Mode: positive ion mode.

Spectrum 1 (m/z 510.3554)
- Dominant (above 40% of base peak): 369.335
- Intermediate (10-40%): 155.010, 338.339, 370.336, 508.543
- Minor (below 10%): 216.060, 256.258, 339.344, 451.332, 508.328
Fragments are those of a lysophosphatidylethanolamine. Mass fits LPE 20:0, C25H52NO7P, as [M+H]+. RT 7.7 min.
Peak assignments: 155.010 = C3H8O5P+ | 338.339 = C22H44NO+ loss of C3H9O6P | 369.335 = C23H45O3+ loss of C2H8NO4P

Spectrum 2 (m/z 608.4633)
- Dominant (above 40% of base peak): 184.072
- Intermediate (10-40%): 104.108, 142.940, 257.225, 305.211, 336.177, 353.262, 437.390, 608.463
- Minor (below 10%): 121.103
Fragments are those of a lysophosphatidylcholine. Mass fits LPC 24:0, C32H66NO7P, as [M+H]+. Branching and the place of the chain on the backbone are not determined. RT 7.7 min.
Peak assignments: 104.108 = C5H14NO+ | 184.072 = C5H15NO4P+ | 257.225 = C19H29+ | 305.211 = C19H29O3+ | 608.463 = precursor

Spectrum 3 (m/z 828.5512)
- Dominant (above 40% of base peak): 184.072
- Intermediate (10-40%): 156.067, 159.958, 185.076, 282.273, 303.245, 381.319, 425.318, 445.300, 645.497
[M+H]+ of PC 40:9, C48H78NO8P (rule-based lipid annotation). RT 8.5 min.
Peak assignments: 184.072 = C5H15NO4P+

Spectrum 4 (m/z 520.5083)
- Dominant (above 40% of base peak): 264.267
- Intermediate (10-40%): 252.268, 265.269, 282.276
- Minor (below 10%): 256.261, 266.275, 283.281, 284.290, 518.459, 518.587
Head-group and chain ions give ceramide: Cer 18:1;O2/16:0, C34H67NO3, [M+H-H2O]+. RT 11.2 min.
Peak assignments: 252.268 = C17H34N+ | 256.261 = C16H34NO+ | 264.267 = C18H34N+ | 282.276 = C18H36NO+

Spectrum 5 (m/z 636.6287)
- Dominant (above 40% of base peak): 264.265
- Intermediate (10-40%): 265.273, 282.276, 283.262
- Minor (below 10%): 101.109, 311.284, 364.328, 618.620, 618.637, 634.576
Cer 18:1;O2/23:0, C41H81NO3, [M+H]+; ceramide by its class-specific fragments. RT 12.5 min.
Peak assignments: 282.276 = C18H36NO+ | 283.262 = C18H35O2+ | 618.620 = C41H80NO2+ loss of H2O

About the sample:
Organism: Homo sapiens
MS platform: maXis
Clinical group: cystic fibrosis
Treatment: culture in medium at set pH
Dose: pH 7.5
Material: cystic fibrosis sputum
Study: WinCF pH Experiment Dec 2015
Keywords: Cystic Fibrosis
